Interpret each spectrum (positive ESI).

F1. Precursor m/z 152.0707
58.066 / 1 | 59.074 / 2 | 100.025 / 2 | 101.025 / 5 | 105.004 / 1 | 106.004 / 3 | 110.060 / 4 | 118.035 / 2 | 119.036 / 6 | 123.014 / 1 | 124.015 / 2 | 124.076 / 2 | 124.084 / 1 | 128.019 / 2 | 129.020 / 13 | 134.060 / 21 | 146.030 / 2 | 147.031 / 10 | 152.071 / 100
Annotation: Ion formula C8H10NO2+; adduct and structure open. Confidence 1.00. Retention time: 2.4 min.
Assigned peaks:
- m/z 152.071 C8H10NO2+ precursor
- m/z 134.060 C8H8NO+ (H2O lost)
- m/z 124.076 C7H10NO+ (CO lost)
- m/z 119.036 C7H5NO+•
- m/z 110.060 C6H8NO+ (C2H2O lost)

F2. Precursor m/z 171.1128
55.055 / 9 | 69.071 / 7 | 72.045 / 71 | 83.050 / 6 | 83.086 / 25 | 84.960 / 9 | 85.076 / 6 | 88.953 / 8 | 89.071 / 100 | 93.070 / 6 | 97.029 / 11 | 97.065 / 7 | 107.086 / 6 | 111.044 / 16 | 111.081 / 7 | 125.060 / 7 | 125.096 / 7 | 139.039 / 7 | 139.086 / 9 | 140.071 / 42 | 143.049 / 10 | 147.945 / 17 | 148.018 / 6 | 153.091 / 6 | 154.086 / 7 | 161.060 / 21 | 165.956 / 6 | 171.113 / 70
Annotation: Ion formula C8H15N2O2+; adduct and structure open. Confidence 0.98. Retention time: 0.7 min.
Assigned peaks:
- m/z 171.113 C8H15N2O2+ precursor
- m/z 154.086 C8H12NO2+ (NH3 lost)
- m/z 140.071 C7H10NO2+ (CH5N lost)
- m/z 139.086 C7H11N2O+ (CH4O lost)
- m/z 125.060 C7H9O2+ (CH6N2 lost)
- m/z 111.081 C7H11O+ (CH4N2O lost)
- m/z 111.044 C6H7O2+ (C2H8N2 lost)
- m/z 97.065 C6H9O+ (C2H6N2O lost)
- m/z 97.029 C5H5O2+ (C3H10N2 lost)
- m/z 93.070 C7H9+ (CH6N2O2 lost)
- m/z 89.071 C3H9N2O+ (C5H6O lost)
- m/z 85.076 C4H9N2+ (C4H6O2 lost)
- m/z 83.086 C6H11+ (C2H4N2O2 lost)
- m/z 83.050 C5H7O+ (C3H8N2O lost)
- m/z 72.045 C3H6NO+ (C5H9NO lost)
- m/z 69.071 C5H9+ (C3H6N2O2 lost)
- m/z 55.055 C4H7+ (C4H8N2O2 lost)

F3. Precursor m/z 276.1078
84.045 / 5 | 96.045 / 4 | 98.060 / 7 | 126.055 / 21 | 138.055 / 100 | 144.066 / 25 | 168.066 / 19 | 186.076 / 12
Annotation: Ion formula C11H18NO7+; adduct and structure open. Confidence 1.00. Retention time: 1.4 min.
Assigned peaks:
- m/z 186.076 C8H12NO4+ (C3H6O3 lost)
- m/z 168.066 C8H10NO3+ (C3H8O4 lost)
- m/z 144.066 C6H10NO3+ (C5H8O4 lost)
- m/z 138.055 C7H8NO2+ (C4H10O5 lost)
- m/z 126.055 C6H8NO2+ (C5H10O5 lost)
- m/z 98.060 C5H8NO+ (C6H10O6 lost)
- m/z 96.045 C5H6NO+ (C6H12O6 lost)
- m/z 84.045 C4H6NO+ (C7H12O6 lost)

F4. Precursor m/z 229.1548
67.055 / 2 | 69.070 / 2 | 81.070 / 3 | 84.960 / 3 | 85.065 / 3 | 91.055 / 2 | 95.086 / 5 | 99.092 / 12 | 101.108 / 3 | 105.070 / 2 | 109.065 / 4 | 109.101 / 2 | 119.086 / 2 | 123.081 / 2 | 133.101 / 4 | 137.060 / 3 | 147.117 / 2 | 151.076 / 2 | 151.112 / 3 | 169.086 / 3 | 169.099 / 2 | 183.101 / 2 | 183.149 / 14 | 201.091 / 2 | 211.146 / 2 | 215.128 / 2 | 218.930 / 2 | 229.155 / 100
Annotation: Tentative composition C11H21N2O3+. This ion alone may not settle the call. Confidence 0.79. Retention time: 1.3 min.
Assigned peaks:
- m/z 229.155 C11H21N2O3+ precursor
- m/z 211.146 C11H19N2O2+ (H2O lost)
- m/z 183.149 C10H19N2O+ (CH2O2 lost)
- m/z 169.086 C9H13O3+ (C2H8N2 lost)
- m/z 151.112 C10H15O+ (CH6N2O2 lost)
- m/z 151.076 C9H11O2+ (C2H10N2O lost)
- m/z 137.060 C8H9O2+ (C3H12N2O lost)
- m/z 133.101 C10H13+ (CH8N2O3 lost)
- m/z 123.081 C8H11O+ (C3H10N2O2 lost)
- m/z 119.086 C9H11+ (C2H10N2O3 lost)
- m/z 109.101 C8H13+ (C3H8N2O3 lost)
- m/z 109.065 C7H9O+ (C4H12N2O2 lost)
- m/z 105.070 C8H9+ (C3H12N2O3 lost)
- m/z 101.108 C5H13N2+ (C6H8O3 lost)
- m/z 99.092 C5H11N2+ (C6H10O3 lost)
- m/z 95.086 C7H11+ (C4H10N2O3 lost)
- m/z 91.055 C7H7+ (C4H14N2O3 lost)
- m/z 85.065 C5H9O+ (C6H12N2O2 lost)
- m/z 81.070 C6H9+ (C5H12N2O3 lost)
- m/z 69.070 C5H9+ (C6H12N2O3 lost)
- m/z 67.055 C5H7+ (C6H14N2O3 lost)

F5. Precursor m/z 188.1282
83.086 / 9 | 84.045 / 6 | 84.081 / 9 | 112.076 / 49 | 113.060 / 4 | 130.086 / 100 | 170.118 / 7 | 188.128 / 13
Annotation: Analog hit: 1-Acetylpiperidine-4-carboxylic acid | CC(=O)N1CCC(C(=O)O)CC1 | [M+H]+ | delta +16.0313 | +CH4. Formula C9H17NO3, [M+H]+. The scaffold is a hypothesis. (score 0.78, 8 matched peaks). Retention time: 1.5 min.
Assigned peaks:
- m/z 188.128 C9H18NO3+ precursor
- m/z 170.118 C9H16NO2+ (H2O lost)
- m/z 130.086 C6H12NO2+ (C3H6O lost)
- m/z 112.076 C6H10NO+ (C3H8O2 lost)
- m/z 84.081 C5H10N+ (C4H8O3 lost)
- m/z 84.045 C4H6NO+ (C5H12O2 lost)
- m/z 83.086 C6H11+ (C3H7NO3 lost)

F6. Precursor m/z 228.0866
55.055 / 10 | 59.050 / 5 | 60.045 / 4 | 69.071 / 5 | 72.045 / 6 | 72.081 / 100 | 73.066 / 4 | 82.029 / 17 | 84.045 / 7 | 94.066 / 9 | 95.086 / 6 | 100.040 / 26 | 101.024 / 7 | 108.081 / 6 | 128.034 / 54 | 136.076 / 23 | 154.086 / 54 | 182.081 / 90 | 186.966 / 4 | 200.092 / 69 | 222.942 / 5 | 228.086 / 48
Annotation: Ion formula C10H14NO5+; adduct and structure open. Confidence 1.00. Retention time: 2.0 min.
Assigned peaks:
- m/z 228.086 C10H14NO5+ precursor
- m/z 200.092 C9H14NO4+ (CO lost)
- m/z 182.081 C9H12NO3+ (CH2O2 lost)
- m/z 154.086 C8H12NO2+ (C2H2O3 lost)
- m/z 136.076 C8H10NO+ (C2H4O4 lost)
- m/z 128.034 C5H6NO3+ (C5H8O2 lost)
- m/z 108.081 C7H10N+ (C3H4O5 lost)
- m/z 101.024 C4H5O3+ (C6H9NO2 lost)
- m/z 100.040 C4H6NO2+ (C6H8O3 lost)
- m/z 95.086 C7H11+ (C3H3NO5 lost)
- m/z 94.066 C6H8N+ (C4H6O5 lost)
- m/z 84.045 C4H6NO+ (C6H8O4 lost)
- m/z 82.029 C4H4NO+ (C6H10O4 lost)
- m/z 73.066 C4H9O+ (C6H5NO4 lost)
- m/z 72.081 C4H10N+ (C6H4O5 lost)
- m/z 72.045 C3H6NO+ (C7H8O4 lost)
- m/z 69.071 C5H9+ (C5H5NO5 lost)
- m/z 60.045 C2H6NO+ (C8H8O4 lost)
- m/z 59.050 C3H7O+ (C7H7NO4 lost)
- m/z 55.055 C4H7+ (C6H7NO5 lost)

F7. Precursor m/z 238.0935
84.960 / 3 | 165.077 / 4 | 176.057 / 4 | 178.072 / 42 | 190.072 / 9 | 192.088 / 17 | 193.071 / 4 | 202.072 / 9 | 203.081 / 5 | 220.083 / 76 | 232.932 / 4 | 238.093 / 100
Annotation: C9H12N5O3+; most likely C9H11N5O3 as [M+H]+. No structure assigned. Confidence 0.96. Retention time: 0.9 min.
Assigned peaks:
- m/z 238.093 C9H12N5O3+ precursor
- m/z 220.083 C9H10N5O2+ (H2O lost)
- m/z 202.072 C9H8N5O+ (2 H2O lost)
- m/z 192.088 C8H10N5O+ (CH2O2 lost)
- m/z 190.072 C8H8N5O+ (CH4O2 lost)
- m/z 178.072 C7H8N5O+ (C2H4O2 lost)
- m/z 176.057 C7H6N5O+ (C2H6O2 lost)
- m/z 165.077 C7H9N4O+ (C2H3NO2 lost)
Chance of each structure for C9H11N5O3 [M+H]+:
- Biopterin, CC(O)C(O)c1cnc2[nH]c(=N)nc(O)c2n1 0.25
- 2-amino-6-(2,3-dihydroxypropyl)-3H-pteridin-4-one, Nc1nc2ncc(CC(O)CO)nc2c(=O)[nH]1 (in silico) 0.06
- other 0.69

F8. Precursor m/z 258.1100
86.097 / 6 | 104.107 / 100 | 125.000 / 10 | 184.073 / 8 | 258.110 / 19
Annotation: [M]+, C8H21NO6P, C[N+](C)(C)CCOP(=O)(O)OCC(O)CO, Glycero-3-phosphocholine [level 2]. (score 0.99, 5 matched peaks). Retention time: 0.6 min.
Assigned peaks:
- m/z 258.110 C8H21NO6P+ precursor
- m/z 184.073 C5H15NO4P+ (C3H6O2 lost)
- m/z 125.000 C2H6O4P+ (C6H15NO2 lost)
- m/z 104.107 C5H14NO+ (C3H7O5P lost)
- m/z 86.097 C5H12N+ (C3H9O6P lost)

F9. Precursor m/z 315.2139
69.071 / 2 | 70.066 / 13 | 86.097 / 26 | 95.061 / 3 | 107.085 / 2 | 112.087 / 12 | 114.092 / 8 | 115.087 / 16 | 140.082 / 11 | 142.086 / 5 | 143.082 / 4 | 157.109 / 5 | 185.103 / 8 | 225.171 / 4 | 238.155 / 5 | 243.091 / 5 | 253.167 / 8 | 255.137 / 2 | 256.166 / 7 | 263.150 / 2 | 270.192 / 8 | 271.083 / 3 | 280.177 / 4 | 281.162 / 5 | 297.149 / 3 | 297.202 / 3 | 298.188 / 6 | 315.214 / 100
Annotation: C13H27N6O3+; most likely C13H26N6O3 as [M+H]+. No structure assigned. Confidence 0.88. Retention time: 2.1 min.
Assigned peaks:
- m/z 315.214 C13H27N6O3+ precursor
- m/z 298.188 C13H24N5O3+ (NH3 lost)
- m/z 280.177 C13H22N5O2+ (H2O + NH3 lost)
- m/z 270.192 C12H24N5O2+ (CH3NO lost)
- m/z 256.166 C12H22N3O3+ (CH5N3 lost)
- m/z 253.167 C12H21N4O2+ (CH6N2O lost)
- m/z 238.155 C12H20N3O2+ (CH7N3O lost)
- m/z 185.103 C7H13N4O2+ (C6H14N2O lost)
- m/z 157.109 C6H13N4O+ (C7H14N2O2 lost)
- m/z 143.082 C6H11N2O2+ (C7H16N4O lost)
- m/z 142.086 C7H12NO2+ (C6H15N5O lost)
- m/z 140.082 C6H10N3O+ (C7H17N3O2 lost)
- m/z 115.087 C5H11N2O+
- m/z 114.092 C6H12NO+
- m/z 112.087 C5H10N3+
- m/z 107.085 C8H11+
- m/z 95.061 C5H7N2+
- m/z 86.097 C5H12N+
- m/z 70.066 C4H8N+
- m/z 69.071 C5H9+

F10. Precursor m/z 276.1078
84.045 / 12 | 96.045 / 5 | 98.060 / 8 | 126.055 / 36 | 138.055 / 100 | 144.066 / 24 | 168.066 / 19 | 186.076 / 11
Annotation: Ion formula C11H18NO7+; adduct and structure open. Likely class: Organooxygen compounds. Confidence 1.00. Retention time: 1.0 min.
Assigned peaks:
- m/z 186.076 C8H12NO4+ (C3H6O3 lost)
- m/z 168.066 C8H10NO3+ (C3H8O4 lost)
- m/z 144.066 C6H10NO3+ (C5H8O4 lost)
- m/z 138.055 C7H8NO2+ (C4H10O5 lost)
- m/z 126.055 C6H8NO2+ (C5H10O5 lost)
- m/z 98.060 C5H8NO+ (C6H10O6 lost)
- m/z 96.045 C5H6NO+ (C6H12O6 lost)
- m/z 84.045 C4H6NO+ (C7H12O6 lost)

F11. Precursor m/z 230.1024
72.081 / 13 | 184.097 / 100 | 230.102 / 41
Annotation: Ion formula C10H16NO5+; adduct and structure open. Likely class: Carboxylic acids and derivatives. Confidence 1.00. Retention time: 1.3 min.
Assigned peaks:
- m/z 230.102 C10H16NO5+ precursor
- m/z 184.097 C9H14NO3+ (CH2O2 lost)
- m/z 72.081 C4H10N+ (C6H6O5 lost)

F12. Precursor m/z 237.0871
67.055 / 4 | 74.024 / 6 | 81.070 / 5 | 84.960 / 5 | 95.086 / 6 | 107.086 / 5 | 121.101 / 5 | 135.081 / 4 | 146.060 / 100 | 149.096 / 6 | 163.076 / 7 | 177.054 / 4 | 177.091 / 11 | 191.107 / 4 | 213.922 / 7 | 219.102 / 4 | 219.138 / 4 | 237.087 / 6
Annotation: C11H13N2O4+; most likely C11H12N2O4 as [M+H]+. No structure assigned. Confidence 0.77. Retention time: 1.0 min.
Assigned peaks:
- m/z 237.087 C11H13N2O4+ precursor
- m/z 177.054 C10H9O3+ (CH4N2O lost)
- m/z 163.076 C10H11O2+ (CH2N2O2 lost)
- m/z 149.096 C10H13O+ (CN2O3 lost)
- m/z 146.060 C9H8NO+ (C2H5NO3 lost)
- m/z 135.081 C9H11O+ (C2H2N2O3 lost)
- m/z 121.101 C9H13+ (C2N2O4 lost)
- m/z 107.086 C8H11+ (C3H2N2O4 lost)
- m/z 95.086 C7H11+ (C4H2N2O4 lost)
- m/z 81.070 C6H9+ (C5H4N2O4 lost)
- m/z 74.024 C2H4NO2+ (C9H9NO2 lost)
- m/z 67.055 C5H7+ (C6H6N2O4 lost)
Chance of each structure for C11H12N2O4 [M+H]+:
- 2-amino-3-[(3S)-3-hydroperoxyindol-3-yl]propanoic acid, NC(CC1(OO)C=Nc2ccccc21)C(=O)O 0.19
- Formylkynurenine, NC(CC(=O)c1ccccc1NC=O)C(=O)O 0.10
- 3-(3-hydroxy-2-oxo-2,3-dihydro-1H-indol-3-yl)-alanine, NC(CC1(O)C(=O)Nc2ccccc21)C(=O)O 0.04
- other 0.67

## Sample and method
Source given for the study: environmental samples
Sample: method: laboratory 7; material: algae extract; extract: PPL solid-phase extraction
Dataset: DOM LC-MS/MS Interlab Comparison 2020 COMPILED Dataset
